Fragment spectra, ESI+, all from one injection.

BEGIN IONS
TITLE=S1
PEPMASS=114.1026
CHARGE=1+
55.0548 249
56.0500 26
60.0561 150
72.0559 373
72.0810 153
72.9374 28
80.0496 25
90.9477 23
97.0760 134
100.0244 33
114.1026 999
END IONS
Ion C5H12N3+, likely [M+H]+ of C5H11N3; structure open. Retention time: 0.3 min.
Peak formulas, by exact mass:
- m/z 114.1026 C5H12N3+ precursor
- m/z 97.0760 C5H9N2+ loss of NH3
- m/z 72.0810 C4H10N+ loss of CH2N2
- m/z 56.0500 C3H6N+ loss of C2H6N2
- m/z 55.0548 C4H7+ loss of CH5N3
Ranked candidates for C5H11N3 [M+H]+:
- 5% 2-but-3-enylguanidine, C=CCCN=C(N)N
- 5% pyrrolidine-1-carboximidamide, N=C(N)N1CCCC1
- 3% 4,5,6,7-tetrahydro-1H-1,3-diazepin-2-amine, NC1=NCCCCN1
- 87% other

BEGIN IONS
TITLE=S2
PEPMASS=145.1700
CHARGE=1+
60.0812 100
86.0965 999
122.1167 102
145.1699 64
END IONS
The ion is C8H21N2+. Likely class: Organonitrogen compounds. Retention time: 0.3 min.
Peak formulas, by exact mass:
- m/z 145.1699 C8H21N2+ precursor
- m/z 86.0965 C5H12N+ loss of C3H9N
- m/z 60.0812 C3H10N+ loss of C5H11N
Ranked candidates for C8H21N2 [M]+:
- 45% C[N+](C)(C)CCCCCN
- 55% other

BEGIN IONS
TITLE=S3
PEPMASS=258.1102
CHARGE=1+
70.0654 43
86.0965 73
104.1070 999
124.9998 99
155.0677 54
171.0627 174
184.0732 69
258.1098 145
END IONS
Glycero-3-phosphocholine, C8H21NO6P, [M]+, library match (level 2). SMILES C[N+](C)(C)CCOP(=O)(O)OCC(O)CO. (Glycerophospholipids). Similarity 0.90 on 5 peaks. Retention time: 0.3 min.
Peak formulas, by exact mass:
- m/z 258.1098 C8H21NO6P+ precursor
- m/z 184.0732 C5H15NO4P+ loss of C3H6O2
- m/z 124.9998 C2H6O4P+ loss of C6H15NO2
- m/z 104.1070 C5H14NO+ loss of C3H7O5P
- m/z 86.0965 C5H12N+ loss of C3H9O6P

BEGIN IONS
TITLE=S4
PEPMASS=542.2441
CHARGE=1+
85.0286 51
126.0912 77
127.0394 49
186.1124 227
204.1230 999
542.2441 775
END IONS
Precursor ion composition C22H40NO14+; no structure assigned. Retention time: 0.4 min.
Peak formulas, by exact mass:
- m/z 542.2441 C22H40NO14+ precursor
- m/z 204.1230 C9H18NO4+
- m/z 186.1124 C9H16NO3+
- m/z 127.0394 C6H7O3+
- m/z 85.0286 C4H5O2+

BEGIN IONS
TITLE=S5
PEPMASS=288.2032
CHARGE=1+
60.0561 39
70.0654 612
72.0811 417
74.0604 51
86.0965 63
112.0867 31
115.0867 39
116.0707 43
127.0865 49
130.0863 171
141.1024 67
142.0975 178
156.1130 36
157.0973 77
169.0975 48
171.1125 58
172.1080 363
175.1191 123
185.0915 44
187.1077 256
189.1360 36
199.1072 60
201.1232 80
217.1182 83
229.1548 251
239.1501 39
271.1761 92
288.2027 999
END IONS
Ion C12H26N5O3+, likely [M+H]+ of C12H25N5O3; structure open. Likely class: Carboxylic acids and derivatives. Retention time: 0.4 min.
Peak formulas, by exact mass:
- m/z 288.2027 C12H26N5O3+ precursor
- m/z 271.1761 C12H23N4O3+ loss of NH3
- m/z 239.1501 C11H19N4O2+ loss of CH7NO
- m/z 229.1548 C11H21N2O3+ loss of CH5N3
- m/z 201.1232 C9H17N2O3+ loss of C3H9N3
- m/z 199.1072 C9H15N2O3+ loss of C3H11N3
- m/z 187.1077 C8H15N2O3+ loss of C4H11N3
- m/z 185.0915 C8H13N2O3+ loss of C4H13N3
- m/z 175.1191 C6H15N4O2+ loss of C6H11NO
- m/z 172.1080 C7H14N3O2+ loss of C5H12N2O
- m/z 171.1125 C8H15N2O2+ loss of C4H11N3O
- m/z 169.0975 C8H13N2O2+ loss of C4H13N3O
- m/z 157.0973 C7H13N2O2+ loss of C5H13N3O
- m/z 156.1130 C7H14N3O+ loss of C5H12N2O2
- m/z 142.0975 C6H12N3O+ loss of C6H14N2O2
- m/z 141.1024 C7H13N2O+ loss of C5H13N3O2
- m/z 130.0863 C6H12NO2+ loss of C6H14N4O
- m/z 127.0865 C6H11N2O+ loss of C6H15N3O2
- m/z 116.0707 C5H10NO2+ loss of C7H16N4O
- m/z 115.0867 C5H11N2O+ loss of C7H15N3O2
- m/z 112.0867 C5H10N3+ loss of C7H16N2O3
- m/z 86.0965 C5H12N+
- m/z 74.0604 C3H8NO+
- m/z 72.0811 C4H10N+
- m/z 70.0654 C4H8N+

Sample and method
Source given for the study: environmental samples
Mass spectrometer: Q Exactive
Study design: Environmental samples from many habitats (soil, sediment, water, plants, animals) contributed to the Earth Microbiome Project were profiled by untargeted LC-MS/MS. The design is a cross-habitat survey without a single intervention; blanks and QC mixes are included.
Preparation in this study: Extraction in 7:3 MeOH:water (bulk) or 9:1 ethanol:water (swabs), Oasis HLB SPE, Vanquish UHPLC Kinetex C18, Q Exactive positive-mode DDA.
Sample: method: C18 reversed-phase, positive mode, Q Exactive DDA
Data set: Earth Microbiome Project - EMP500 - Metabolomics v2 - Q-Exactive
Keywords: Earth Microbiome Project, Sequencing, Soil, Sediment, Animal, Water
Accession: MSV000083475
